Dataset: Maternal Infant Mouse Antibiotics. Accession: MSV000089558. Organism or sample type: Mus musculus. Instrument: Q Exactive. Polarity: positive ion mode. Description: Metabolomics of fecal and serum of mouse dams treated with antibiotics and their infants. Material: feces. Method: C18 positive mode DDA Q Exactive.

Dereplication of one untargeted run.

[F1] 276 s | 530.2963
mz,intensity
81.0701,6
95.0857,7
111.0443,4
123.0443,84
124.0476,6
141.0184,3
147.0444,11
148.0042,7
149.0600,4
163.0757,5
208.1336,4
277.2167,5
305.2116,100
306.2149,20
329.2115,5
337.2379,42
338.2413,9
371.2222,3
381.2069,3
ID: Likely formula C26H40O10 ([M+NH4]+, ion C26H44NO10+).
Possible structures for C26H40O10 [M+NH4]+ (probability): COC(=O)CCCCCCCCCCCCc1cc(O)cc(OC2OC(C(=O)O)C(O)C(O)C2O)c1 (in silico): 14%; something else: 86%

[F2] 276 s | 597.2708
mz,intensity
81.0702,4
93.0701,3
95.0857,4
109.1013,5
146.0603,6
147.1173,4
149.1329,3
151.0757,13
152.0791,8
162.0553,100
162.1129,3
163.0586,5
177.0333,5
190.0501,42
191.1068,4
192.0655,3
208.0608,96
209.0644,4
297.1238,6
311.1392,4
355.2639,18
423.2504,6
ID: No annotation.

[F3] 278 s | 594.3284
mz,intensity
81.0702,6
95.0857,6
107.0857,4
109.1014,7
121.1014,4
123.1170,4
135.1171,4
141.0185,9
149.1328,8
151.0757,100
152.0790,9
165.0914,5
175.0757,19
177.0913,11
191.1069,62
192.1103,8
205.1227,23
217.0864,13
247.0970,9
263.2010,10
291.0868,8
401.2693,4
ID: Likely formula C31H44O10 ([M+NH4]+, ion C31H48NO10+).

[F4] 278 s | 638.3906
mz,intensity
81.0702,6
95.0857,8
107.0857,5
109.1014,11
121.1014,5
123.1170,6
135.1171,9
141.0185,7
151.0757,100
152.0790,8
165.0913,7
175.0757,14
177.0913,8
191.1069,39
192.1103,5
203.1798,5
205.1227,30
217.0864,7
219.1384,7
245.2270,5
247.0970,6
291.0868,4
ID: Likely formula C34H52O10 ([M+NH4]+, ion C34H56NO10+). Class: Prenol lipids.

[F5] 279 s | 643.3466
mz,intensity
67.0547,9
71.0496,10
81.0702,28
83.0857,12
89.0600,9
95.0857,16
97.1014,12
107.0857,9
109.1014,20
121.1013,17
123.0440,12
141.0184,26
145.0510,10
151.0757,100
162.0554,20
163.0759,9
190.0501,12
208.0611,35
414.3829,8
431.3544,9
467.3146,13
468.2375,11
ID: Likely formula C34H52O10 ([M+Na]+, ion C34H52NaO10+). Class: Prenol lipids. Another ion of the same compound would help confirm this.

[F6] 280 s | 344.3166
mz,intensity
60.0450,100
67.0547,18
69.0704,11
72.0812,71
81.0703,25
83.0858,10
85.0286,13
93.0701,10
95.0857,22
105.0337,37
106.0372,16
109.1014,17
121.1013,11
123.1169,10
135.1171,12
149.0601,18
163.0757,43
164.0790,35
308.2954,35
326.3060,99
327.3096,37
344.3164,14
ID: Likely formula C20H41NO3 ([M+H]+, ion C20H42NO3+).

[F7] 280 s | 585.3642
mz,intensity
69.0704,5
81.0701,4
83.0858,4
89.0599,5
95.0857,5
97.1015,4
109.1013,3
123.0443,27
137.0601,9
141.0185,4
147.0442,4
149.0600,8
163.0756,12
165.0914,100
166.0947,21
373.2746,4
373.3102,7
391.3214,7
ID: Likely formula C31H52O10 ([M+H]+, ion C31H53O10+).

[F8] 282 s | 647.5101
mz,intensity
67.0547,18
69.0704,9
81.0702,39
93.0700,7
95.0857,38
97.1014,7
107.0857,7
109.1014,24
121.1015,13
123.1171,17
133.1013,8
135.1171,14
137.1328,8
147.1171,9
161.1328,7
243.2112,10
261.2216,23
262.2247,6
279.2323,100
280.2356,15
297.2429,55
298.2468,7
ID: The ion is C36H71O9+. Another ion of the same compound would help confirm this.

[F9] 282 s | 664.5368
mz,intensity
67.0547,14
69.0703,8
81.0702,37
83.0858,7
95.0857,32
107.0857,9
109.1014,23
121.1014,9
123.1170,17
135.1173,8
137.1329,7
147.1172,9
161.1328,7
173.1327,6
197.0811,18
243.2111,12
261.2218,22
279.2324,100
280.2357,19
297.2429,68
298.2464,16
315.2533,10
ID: Likely formula C36H70O9 ([M+NH4]+, ion C36H74NO9+). Class: Fatty Acyls.

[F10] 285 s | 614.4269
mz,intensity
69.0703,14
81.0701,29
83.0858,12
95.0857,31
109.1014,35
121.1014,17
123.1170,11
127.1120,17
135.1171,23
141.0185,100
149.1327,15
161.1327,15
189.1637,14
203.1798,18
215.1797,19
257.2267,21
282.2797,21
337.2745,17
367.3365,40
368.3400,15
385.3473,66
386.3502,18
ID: The ion is C33H60NO9+.

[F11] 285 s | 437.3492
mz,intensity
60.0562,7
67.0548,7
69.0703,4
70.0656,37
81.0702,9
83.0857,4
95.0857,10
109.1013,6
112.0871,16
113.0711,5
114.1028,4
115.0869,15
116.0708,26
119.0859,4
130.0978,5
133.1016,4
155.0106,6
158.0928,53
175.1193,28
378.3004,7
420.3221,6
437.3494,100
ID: Likely formula C24H44N4O3 ([M+H]+, ion C24H45N4O3+).

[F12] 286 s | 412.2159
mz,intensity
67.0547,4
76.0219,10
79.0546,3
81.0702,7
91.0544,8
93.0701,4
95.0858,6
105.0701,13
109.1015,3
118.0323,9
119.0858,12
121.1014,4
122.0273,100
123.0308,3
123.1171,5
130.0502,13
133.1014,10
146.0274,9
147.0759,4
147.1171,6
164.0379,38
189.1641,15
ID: Likely formula C21H33NO5S ([M+H]+, ion C21H34NO5S+). Class: Carboxylic acids and derivatives.
Possible structures for C21H33NO5S [M+H]+ (probability): CCCCCCCC=CC=CC=CC(CC(=O)O)SCC(NC(C)=O)C(=O)O (in silico): 14%; CCCCCC=CC=CC=CC(CCCC(=O)O)SCC(NC(C)=O)C(=O)O (in silico): 3%; something else: 83%
